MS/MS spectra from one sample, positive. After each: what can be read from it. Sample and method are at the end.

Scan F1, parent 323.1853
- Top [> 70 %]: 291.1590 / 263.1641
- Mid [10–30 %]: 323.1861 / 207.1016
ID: Likely formula C18H26O5 ([M+H]+, ion C18H27O5+). Confidence 0.98. It comes off at 608 s.
Peak assignments: 207.1016: C12H15O3+ | 263.1641: C16H23O3+ | 291.1590: C17H23O4+ | 323.1861: C18H27O5+ precursor

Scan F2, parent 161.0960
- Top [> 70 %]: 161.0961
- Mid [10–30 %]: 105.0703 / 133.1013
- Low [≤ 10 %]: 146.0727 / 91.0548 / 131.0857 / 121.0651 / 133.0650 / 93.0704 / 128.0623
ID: Level 3: related to the [M+H]+ ion of 4-Phenyl-3-buten-2-one, CC(=O)C=Cc1ccccc1, with +CH2 (+14.0157 Da). (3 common, 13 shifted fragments) That gives C11H12O ([M+H]+). Probably one more CH2 (methylated form or homolog); the site is not known. The link is tentative. It comes off at 620 s.
Peak assignments: 91.0548: C7H7+ | 93.0704: C7H9+ | 105.0703: C8H9+ | 121.0651: C8H9O+ | 131.0857: C10H11+ | 133.1013: C10H13+ | 146.0727: C10H10O+• | 161.0961: C11H13O+ precursor

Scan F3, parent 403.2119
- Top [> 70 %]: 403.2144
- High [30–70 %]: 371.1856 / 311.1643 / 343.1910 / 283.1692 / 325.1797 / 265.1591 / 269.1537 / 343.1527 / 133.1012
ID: The ion is C23H31O6+. Confidence 1.00. It comes off at 607 s.
Peak assignments: 133.1012: C10H13+ | 265.1591: C19H21O+ | 269.1537: C18H21O2+ | 283.1692: C19H23O2+ | 311.1643: C20H23O3+ | 325.1797: C21H25O3+ | 343.1910: C21H27O4+ | 371.1856: C22H27O5+ | 403.2144: C23H31O6+ precursor

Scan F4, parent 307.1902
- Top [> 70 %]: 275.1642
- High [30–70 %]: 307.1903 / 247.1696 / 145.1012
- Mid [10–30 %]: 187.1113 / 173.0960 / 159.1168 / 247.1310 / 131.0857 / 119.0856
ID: The ion is C18H27O4+. Confidence 1.00. It comes off at 606 s.
Peak assignments: 119.0856: C9H11+ | 131.0857: C10H11+ | 145.1012: C11H13+ | 159.1168: C12H15+ | 173.0960: C12H13O+ | 187.1113: C13H15O+ | 247.1696: C16H23O2+ | 275.1642: C17H23O3+ | 307.1903: C18H27O4+ precursor

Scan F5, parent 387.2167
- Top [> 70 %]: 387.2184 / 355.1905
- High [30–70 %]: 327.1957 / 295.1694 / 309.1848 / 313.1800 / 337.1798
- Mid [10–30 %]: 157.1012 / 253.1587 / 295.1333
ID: The ion is C23H31O5+. Confidence 1.00. It comes off at 619 s.
Peak assignments: 157.1012: C12H13+ | 253.1587: C18H21O+ | 295.1694: C20H23O2+ | 309.1848: C21H25O2+ | 313.1800: C20H25O3+ | 327.1957: C21H27O3+ | 337.1798: C22H25O3+ | 355.1905: C22H27O4+ | 387.2184: C23H31O5+ precursor

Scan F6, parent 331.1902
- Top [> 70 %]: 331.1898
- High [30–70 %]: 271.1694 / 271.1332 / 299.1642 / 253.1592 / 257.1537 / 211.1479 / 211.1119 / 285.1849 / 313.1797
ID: The ion is C20H27O4+. Confidence 1.00. It comes off at 606 s.
Peak assignments: 211.1119: C15H15O+ | 211.1479: C16H19+ | 253.1592: C18H21O+ | 257.1537: C17H21O2+ | 271.1332: C17H19O3+ | 271.1694: C18H23O2+ | 285.1849: C19H25O2+ | 299.1642: C19H23O3+ | 313.1797: C20H25O3+ | 331.1898: C20H27O4+ precursor

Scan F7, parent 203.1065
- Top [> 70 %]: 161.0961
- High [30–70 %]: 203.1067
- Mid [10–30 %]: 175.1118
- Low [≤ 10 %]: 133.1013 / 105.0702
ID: The ion is C13H15O2+. Confidence 1.00. It comes off at 620 s.
Peak assignments: 105.0702: C8H9+ | 133.1013: C10H13+ | 161.0961: C11H13O+ | 175.1118: C12H15O+ | 203.1067: C13H15O2+ precursor

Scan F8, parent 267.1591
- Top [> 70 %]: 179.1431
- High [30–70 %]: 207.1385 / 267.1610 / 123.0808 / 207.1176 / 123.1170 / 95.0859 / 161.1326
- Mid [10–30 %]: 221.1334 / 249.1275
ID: The ion is C15H23O4+. Confidence 1.00. It comes off at 609 s.
Peak assignments: 95.0859: C7H11+ | 123.0808: C8H11O+ | 123.1170: C9H15+ | 161.1326: C12H17+ | 179.1431: C12H19O+ | 207.1385: C13H19O2+ | 267.1610: C15H23O4+ precursor

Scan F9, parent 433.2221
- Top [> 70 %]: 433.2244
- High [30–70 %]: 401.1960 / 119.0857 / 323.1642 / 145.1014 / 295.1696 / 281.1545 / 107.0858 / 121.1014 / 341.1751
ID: The ion is C24H33O7+. Confidence 0.99. It comes off at 608 s.
Peak assignments: 107.0858: C8H11+ | 119.0857: C9H11+ | 121.1014: C9H13+ | 145.1014: C11H13+ | 281.1545: C19H21O2+ | 295.1696: C20H23O2+ | 323.1642: C21H23O3+ | 341.1751: C21H25O4+ | 401.1960: C23H29O6+ | 433.2244: C24H33O7+ precursor

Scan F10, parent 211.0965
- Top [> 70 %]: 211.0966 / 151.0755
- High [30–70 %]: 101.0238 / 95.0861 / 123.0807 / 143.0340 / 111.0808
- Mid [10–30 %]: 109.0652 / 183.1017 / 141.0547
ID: The ion is C11H15O4+. Confidence 1.00. It comes off at 619 s.
Peak assignments: 95.0861: C7H11+ | 101.0238: C4H5O3+ | 109.0652: C7H9O+ | 111.0808: C7H11O+ | 123.0807: C8H11O+ | 141.0547: C7H9O3+ | 143.0340: C6H7O4+ | 151.0755: C9H11O2+ | 183.1017: C10H15O3+ | 211.0966: C11H15O4+ precursor

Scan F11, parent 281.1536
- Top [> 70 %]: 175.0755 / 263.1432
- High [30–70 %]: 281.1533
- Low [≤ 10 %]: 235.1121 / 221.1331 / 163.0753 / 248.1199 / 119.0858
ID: The ion is C19H21O2+. Confidence 1.00. It comes off at 617 s.
Peak assignments: 119.0858: C9H11+ | 163.0753: C10H11O2+ | 175.0755: C11H11O2+ | 221.1331: C17H17+ | 235.1121: C17H15O+ | 263.1432: C19H19O+ | 281.1533: C19H21O2+ precursor

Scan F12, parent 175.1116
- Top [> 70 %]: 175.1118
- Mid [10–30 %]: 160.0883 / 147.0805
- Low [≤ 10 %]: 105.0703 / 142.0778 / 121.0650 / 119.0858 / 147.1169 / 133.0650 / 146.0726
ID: The ion is C12H15O+. Confidence 1.00. It comes off at 621 s.
Peak assignments: 105.0703: C8H9+ | 119.0858: C9H11+ | 121.0650: C8H9O+ | 133.0650: C9H9O+ | 142.0778: C11H10+• | 146.0726: C10H10O+• | 147.0805: C10H11O+ | 147.1169: C11H15+ | 160.0883: C11H12O+• | 175.1118: C12H15O+ precursor

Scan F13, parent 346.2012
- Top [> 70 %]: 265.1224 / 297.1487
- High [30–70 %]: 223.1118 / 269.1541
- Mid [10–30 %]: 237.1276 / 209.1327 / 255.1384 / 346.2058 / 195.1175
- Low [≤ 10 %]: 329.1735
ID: Likely formula C20H24O4 ([M+NH4]+, ion C20H28NO4+). Confidence 0.98. It comes off at 620 s.
Peak assignments: 195.1175: C15H15+ | 209.1327: C16H17+ | 237.1276: C17H17O+ | 255.1384: C17H19O2+ | 265.1224: C18H17O2+ | 269.1541: C18H21O2+ | 297.1487: C19H21O3+ | 346.2058: C20H28NO4+ precursor

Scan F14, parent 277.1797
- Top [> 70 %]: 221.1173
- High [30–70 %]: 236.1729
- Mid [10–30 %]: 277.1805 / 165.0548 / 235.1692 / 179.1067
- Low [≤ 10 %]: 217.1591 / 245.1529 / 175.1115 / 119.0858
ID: The ion is C17H25O3+. Confidence 0.98. It comes off at 618 s.
Peak assignments: 119.0858: C9H11+ | 165.0548: C9H9O3+ | 175.1115: C12H15O+ | 179.1067: C11H15O2+ | 217.1591: C15H21O+ | 221.1173: C13H17O3+ | 235.1692: C15H23O2+ | 277.1805: C17H25O3+ precursor

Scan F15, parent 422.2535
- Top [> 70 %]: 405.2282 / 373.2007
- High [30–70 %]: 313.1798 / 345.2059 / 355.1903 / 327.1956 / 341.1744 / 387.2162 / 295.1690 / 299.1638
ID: The ion is C23H36NO6+. Confidence 1.00. It comes off at 616 s.
Peak assignments: 295.1690: C20H23O2+ | 313.1798: C20H25O3+ | 327.1956: C21H27O3+ | 345.2059: C21H29O4+ | 355.1903: C22H27O4+ | 373.2007: C22H29O5+ | 405.2282: C23H33O6+

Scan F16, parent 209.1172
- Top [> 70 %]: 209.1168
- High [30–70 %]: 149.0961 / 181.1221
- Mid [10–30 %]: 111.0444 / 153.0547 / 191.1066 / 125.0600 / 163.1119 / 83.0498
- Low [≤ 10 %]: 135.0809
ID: The ion is C12H17O3+. Confidence 1.00. It comes off at 605 s.
Peak assignments: 83.0498: C5H7O+ | 111.0444: C6H7O2+ | 125.0600: C7H9O2+ | 135.0809: C9H11O+ | 149.0961: C10H13O+ | 153.0547: C8H9O3+ | 163.1119: C11H15O+ | 181.1221: C11H17O2+ | 191.1066: C12H15O2+ | 209.1168: C12H17O3+ precursor

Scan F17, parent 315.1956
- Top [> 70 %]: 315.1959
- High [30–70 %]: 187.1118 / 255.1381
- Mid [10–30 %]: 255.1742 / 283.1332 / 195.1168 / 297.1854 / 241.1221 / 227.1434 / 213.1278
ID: The ion is C20H27O3+. Confidence 1.00. It comes off at 609 s.
Peak assignments: 187.1118: C13H15O+ | 195.1168: C15H15+ | 213.1278: C15H17O+ | 227.1434: C16H19O+ | 241.1221: C16H17O2+ | 255.1381: C17H19O2+ | 255.1742: C18H23O+ | 297.1854: C20H25O2+ | 315.1959: C20H27O3+ precursor

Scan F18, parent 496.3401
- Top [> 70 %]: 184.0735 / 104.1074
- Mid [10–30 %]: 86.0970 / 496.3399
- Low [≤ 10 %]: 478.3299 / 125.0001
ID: Fragments are those of a lysophosphatidylcholine. Mass fits LPC 16:0, C24H50NO7P, as [M+H]+. It comes off at 616 s.
Peak assignments: 86.0970: C5H12N+ | 104.1074: C5H14NO+ | 125.0001: C2H6O4P+ | 184.0735: C5H15NO4P+ | 478.3299: C24H49NO6P+ | 496.3399: C24H51NO7P+ precursor

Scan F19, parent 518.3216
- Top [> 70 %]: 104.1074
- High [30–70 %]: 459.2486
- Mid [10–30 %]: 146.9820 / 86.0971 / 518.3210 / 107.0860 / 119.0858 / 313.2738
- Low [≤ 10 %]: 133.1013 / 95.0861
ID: Lipid LPC 16:0 (C24H50NO7P, [M+Na]+); chains and positions are not fixed. Confidence 0.93. It comes off at 615 s.
Peak assignments: 86.0971: C5H12N+ | 95.0861: C7H11+ | 104.1074: C5H14NO+ | 107.0860: C8H11+ | 119.0858: C9H11+ | 133.1013: C10H13+ | 146.9820: C2H5NaO4P+ | 313.2738: C19H37O3+ | 459.2486: C21H41NaO7P+ | 518.3210: C24H50NNaO7P+ precursor

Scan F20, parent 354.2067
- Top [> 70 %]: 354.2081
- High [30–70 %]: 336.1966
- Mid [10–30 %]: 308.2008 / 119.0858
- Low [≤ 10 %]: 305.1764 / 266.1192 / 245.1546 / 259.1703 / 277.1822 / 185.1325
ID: The ion is C22H28NO3+. Confidence 0.99. It comes off at 612 s.
Peak assignments: 119.0858: C9H11+ | 185.1325: C14H17+ | 245.1546: C16H21O2+ | 259.1703: C17H23O2+ | 266.1192: C17H16NO2+ | 308.2008: C21H26NO+ | 336.1966: C22H26NO2+ | 354.2081: C22H28NO3+ precursor

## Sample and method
Source given for the study: environmental samples
Instrument: Q Exactive
Preparation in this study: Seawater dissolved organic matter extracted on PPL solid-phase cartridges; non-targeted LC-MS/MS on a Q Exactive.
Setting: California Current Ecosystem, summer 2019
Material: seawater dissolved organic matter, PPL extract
Extract: PPL solid-phase extraction
Title: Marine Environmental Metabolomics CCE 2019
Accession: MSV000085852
